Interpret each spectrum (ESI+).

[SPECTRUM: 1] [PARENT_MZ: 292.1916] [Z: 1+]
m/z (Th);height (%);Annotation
162.0549;100;C9H8NO2+
136.0393;80;C7H6NO2+
55.0542;47;C4H7+
150.0554;47;C8H8NO2+
123.0311;39;
154.0499;36;C7H8NO3+
95.0362;32;
122.0241;26;C6H4NO2+
124.0400;23;C6H6NO2+
176.0714;23;C10H10NO2+
69.0698;22;C5H9+
41.0379;12;C3H5+
95.0861;12;C7H11+
148.0394;11;C8H6NO2+
67.0540;9;C5H7+
137.1331;9;C10H17+
122.0606;8;C7H8NO+
132.0445;8;C8H6NO+
81.0708;7;C6H9+
108.0441;7;C6H6NO+
57.0699;7;C4H9+
137.0482;6;
Interpretation: Likely formula C17H25NO3 ([M+H]+, ion C17H26NO3+). Elutes at 2.6 min.
Possible structures for C17H25NO3 [M+H]+ (probability): Chromenopyridin A, COn1ccc2c(c1=O)C1C(C)CC(C)CC1(C)C(C)O2 21%; Fusaricide, CCC1Oc2ccn(O)c(=O)c2C2C(C)CC(C)CC12C 10%; other 69%

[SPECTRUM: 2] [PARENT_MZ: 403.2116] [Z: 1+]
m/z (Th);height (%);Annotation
139.0392;100;C7H7O3+
89.0599;27;
143.0859;25;C11H11+
151.0745;24;C9H11O2+
297.1513;21;
97.0647;20;C6H9O+
71.0499;18;C4H7O+
285.1490;17;C18H21O3+
177.0539;16;C10H9O3+
133.1001;15;C10H13+
119.0836;13;C9H11+
179.0740;13;
129.0170;11;C5H5O4+
43.0179;11;C2H3O+
135.0410;9;
237.1324;9;C10H21O6+
127.0769;9;
139.0059;9;
129.0700;9;C10H9+
145.0611;8;
91.0553;8;C7H7+
248.1199;7;
Interpretation: Composition C23H31O6+; not identified further. Elutes at 2.6 min.

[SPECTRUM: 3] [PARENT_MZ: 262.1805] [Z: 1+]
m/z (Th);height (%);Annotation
262.1799;100;C16H24NO2+ (precursor)
124.0403;70;C6H6NO2+
166.0863;18;C9H12NO2+
138.0544;16;C7H8NO2+
152.0703;12;C8H10NO2+
192.1020;11;C11H14NO2+
180.1039;10;
97.1022;9;C7H13+
55.0540;5;C4H7+
69.0698;5;C5H9+
206.1196;4;
164.0699;3;C9H10NO2+
178.0856;2;
82.0307;2;
Interpretation: Likely formula C16H23NO2 ([M+H]+, ion C16H24NO2+). Elutes at 2.6 min.
Possible structures for C16H23NO2 [M+H]+ (probability): C=CC1(C)CC(C)CC(C)C1c1c(O)cc[nH]c1=O 26%; deoxy-PF1140, CC1CC(C)C2c3c(ccnc3O)OC(C)C2(C)C1 22%; Hypocrellutin B, CC1CC(C)C2c3c(cc[nH]c3=O)OC(C)(C1)C2C 5%; CC=C(C)CC(C)CC(C)=Cc1c(O)cc[nH]c1=O 5%; other 42%

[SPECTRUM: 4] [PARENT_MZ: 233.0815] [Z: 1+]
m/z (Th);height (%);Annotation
205.0842;100;C12H13O3+
233.0795;94;C13H13O4+ (precursor)
91.0544;60;C7H7+
137.0967;51;
203.0306;51;
43.0181;48;C2H3O+
190.0620;38;
185.0594;38;C12H9O2+
119.0863;37;C9H11+
131.0857;34;C10H11+
147.0806;30;C10H11O+
218.0578;26;
215.0679;25;C13H11O3+
141.0708;23;C11H9+
135.0825;22;
163.0385;22;C9H7O3+
123.0798;17;
191.0714;15;C11H11O3+
169.0653;14;C12H9O+
161.0597;12;C10H9O2+
81.0712;11;C6H9+
137.0641;9;
Interpretation: Composition C13H13O4+; not identified further. Elutes at 2.6 min.

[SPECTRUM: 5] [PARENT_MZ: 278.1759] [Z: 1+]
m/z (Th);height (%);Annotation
140.0345;100;C6H6NO3+
278.1755;75;C16H24NO3+ (precursor)
154.0498;37;C7H8NO3+
55.0544;14;
168.0656;14;C8H10NO3+
208.0958;13;C11H14NO3+
182.0791;9;C9H12NO3+
69.0696;7;
209.1026;5;
180.0651;5;C9H10NO3+
166.0503;4;C8H8NO3+
164.0698;3;
136.0388;3;C7H6NO2+
149.0251;3;
97.1021;2;
194.0790;2;C10H12NO3+
Interpretation: Formula C16H23NO3, ion [M+H]+. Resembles 2-hydroxy-6,6a,8,10-tetramethyl-6,7,8,9,10,10a-hexahydroisochromeno[4,3-c]pyridin-1-one (CC1CC(C)C2c3c(ccn(O)c3=O)OC(C)C2(C)C1) but not peak for peak; possibly an isomer. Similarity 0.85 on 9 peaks. Elutes at 2.6 min.

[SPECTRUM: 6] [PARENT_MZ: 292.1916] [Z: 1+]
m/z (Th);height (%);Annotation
162.0551;100;C9H8NO2+
136.0392;86;C7H6NO2+
55.0540;54;C4H7+
150.0556;53;C8H8NO2+
123.0312;47;
154.0498;44;C7H8NO3+
95.0364;36;
122.0239;29;C6H4NO2+
176.0707;29;C10H10NO2+
124.0398;26;C6H6NO2+
69.0699;19;C5H9+
95.0859;19;C7H11+
108.0441;13;C6H6NO+
148.0395;13;C8H6NO2+
41.0380;12;C3H5+
81.0698;9;C6H9+
67.0538;8;C5H7+
57.0691;7;C4H9+
168.0651;7;C8H10NO3+
137.1330;6;C10H17+
122.0594;5;C7H8NO+
94.0284;5;C5H4NO+
Interpretation: Likely formula C17H25NO3 ([M+H]+, ion C17H26NO3+). Elutes at 2.6 min.
Possible structures for C17H25NO3 [M+H]+ (probability): Chromenopyridin A, COn1ccc2c(c1=O)C1C(C)CC(C)CC1(C)C(C)O2 21%; Fusaricide, CCC1Oc2ccn(O)c(=O)c2C2C(C)CC(C)CC12C 10%; other 69%

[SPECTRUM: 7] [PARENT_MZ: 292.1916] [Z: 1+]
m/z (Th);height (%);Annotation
292.1906;100;C17H26NO3+ (precursor)
154.0501;45;C7H8NO3+
196.0972;23;C10H14NO3+
168.0657;16;C8H10NO3+
177.0772;15;
162.0547;11;C9H8NO2+
222.1128;10;C12H16NO3+
137.1321;8;
55.0533;6;
150.0541;6;C8H8NO2+
178.0856;5;
97.1020;5;
194.0832;4;
182.0826;4;C9H12NO3+
138.0553;3;C7H8NO2+
261.1707;3;
95.0861;3;
149.0462;3;
125.0472;2;
69.0696;2;
246.1510;2;
218.1186;2;
Interpretation: Level 3: related to the [M+H]+ ion of 2-hydroxy-6,6a,8,10-tetramethyl-6,7,8,9,10,10a-hexahydroisochromeno[4,3-c]pyridin-1-one, CC1CC(C)C2c3c(ccn(O)c3=O)OC(C)C2(C)C1, with +CH2 (+14.0157 Da). Likely C17H25NO3, observed as [M+H]+. The formula is firmer than the structure. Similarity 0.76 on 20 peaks. Elutes at 2.7 min.

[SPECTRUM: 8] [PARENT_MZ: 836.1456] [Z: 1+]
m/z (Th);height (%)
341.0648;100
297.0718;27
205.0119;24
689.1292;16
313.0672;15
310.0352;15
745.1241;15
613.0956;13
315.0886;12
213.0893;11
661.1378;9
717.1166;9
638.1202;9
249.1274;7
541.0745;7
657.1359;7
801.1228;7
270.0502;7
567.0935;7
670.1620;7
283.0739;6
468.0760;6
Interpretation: No confident match or formula. Elutes at 2.7 min.

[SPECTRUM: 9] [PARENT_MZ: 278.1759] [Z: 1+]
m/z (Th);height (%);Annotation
278.1757;100;C16H24NO3+ (precursor)
140.0343;91;C6H6NO3+
154.0496;31;C7H8NO3+
182.0811;16;C9H12NO3+
97.1017;14;
208.0975;13;C11H14NO3+
55.0533;12;
69.0696;9;
210.1129;4;
57.0692;3;
222.1133;3;C12H16NO3+
194.0786;3;C10H12NO3+
55.0172;3;
177.0811;3;
191.0950;3;
180.0647;2;C9H10NO3+
163.0616;2;
178.0851;2;
168.0691;2;
Interpretation: [M+H]+ of C16H23NO3. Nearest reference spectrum 2-hydroxy-6,6a,8,10-tetramethyl-6,7,8,9,10,10a-hexahydroisochromeno[4,3-c]pyridin-1-one, C1C(C)CC(C)C2c3c(ccn(O)c3=O)OC(C)C12C; the fit is partial, so an isomer is as likely. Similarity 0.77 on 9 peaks. Elutes at 2.6 min.

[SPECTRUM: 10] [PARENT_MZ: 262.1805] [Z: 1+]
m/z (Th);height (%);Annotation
262.1799;100;C16H24NO2+ (precursor)
124.0399;64;C6H6NO2+
166.0854;16;C9H12NO2+
138.0552;15;C7H8NO2+
97.1017;11;C7H13+
192.1043;10;
57.0701;8;C4H9+
44.0559;6;
152.0695;6;C8H10NO2+
82.0297;6;C4H4NO+
164.0694;5;C9H10NO2+
132.9958;4;
150.0557;3;C8H8NO2+
138.1102;2;
206.1390;2;
83.0876;2;
Interpretation: Likely formula C16H23NO2 ([M+H]+, ion C16H24NO2+). Elutes at 2.7 min.
Possible structures for C16H23NO2 [M+H]+ (probability): C=CC1(C)CC(C)CC(C)C1c1c(O)cc[nH]c1=O 26%; deoxy-PF1140, CC1CC(C)C2c3c(ccnc3O)OC(C)C2(C)C1 22%; Hypocrellutin B, CC1CC(C)C2c3c(cc[nH]c3=O)OC(C)(C1)C2C 5%; CC=C(C)CC(C)CC(C)=Cc1c(O)cc[nH]c1=O 5%; other 42%

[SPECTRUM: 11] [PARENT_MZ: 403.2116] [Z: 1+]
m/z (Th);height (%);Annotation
403.2111;100;C23H31O6+ (precursor)
297.1490;32;C19H21O3+
315.1576;22;C19H23O4+
285.1483;19;C18H21O3+
139.0392;14;C7H7O3+
298.1524;11;
259.1330;11;C16H19O3+
83.0502;9;
237.1277;8;
121.1020;7;
89.0606;6;
217.0843;6;
313.1410;5;
105.0710;5;
161.0996;5;
181.1019;5;
119.0832;4;
264.1198;4;
211.1130;3;
295.0970;3;
209.0975;3;
229.0851;2;
Interpretation: [M+H]+ of C23H30O6. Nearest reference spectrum Citreoviridin, O1C(C)C(C)(O)C(O)C1(C)C=C(C)C=CC=CC=Cc1oc(=O)cc(OC)c1C; the fit is partial, so an isomer is as likely. Alternative with the same formula: Citreoviridin 1b (COc1cc(C=CC=CC=CC(C)=CC2(C)OC(C)C(C)(O)C2O)oc(=O)c1C). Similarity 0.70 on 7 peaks. Elutes at 2.6 min.

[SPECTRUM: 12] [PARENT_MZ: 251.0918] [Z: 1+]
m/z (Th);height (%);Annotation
91.0547;100;C7H7+
119.0861;37;C9H11+
203.0345;34;C11H7O4+
115.0541;31;C9H7+
67.0537;28;C5H7+
43.0181;27;C2H3O+
79.0549;27;C6H7+
205.0854;27;C12H13O3+
95.0856;23;C7H11+
107.0494;23;C7H7O+
116.0622;21;
131.0856;20;C10H11+
105.0703;18;C8H9+
141.0705;15;C11H9+
107.0850;15;C8H11+
144.0573;15;
175.0389;14;C10H7O3+
119.0489;12;C8H7O+
107.0119;12;
77.0386;12;C6H5+
103.0551;12;C8H7+
120.0575;12;
Interpretation: Citrinin, CC1=C2C(=COC(C)C2C)C(O)=C(C(=O)O)C1=O; C13H14O5, [M+H]+. No standard was run. Elutes at 2.6 min.
Possible structures for C13H14O5 [M+H]+ (probability): Citrinin, CC1=C2C(=COC(C)C2C)C(O)=C(C(=O)O)C1=O 98%; other 2%

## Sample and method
Sample origin: Penicillium phoeniceum
Mass spectrometer: 6545 Q-TOF LC/MS
Study design: Wild type Penicillium species were grown on different media to find what triggers production of the pigment phoenicin. Runs cover several media for P. atrosanguineum, and CY30 versus CY90 media for four species.
Run details: genotype: wild type; medium: CY90; strain: CBS 249.31; extract: diluted in acetonitrile; time: 11 days
Study: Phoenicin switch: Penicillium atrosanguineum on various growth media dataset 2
Tags: Penicillium, phoenicin
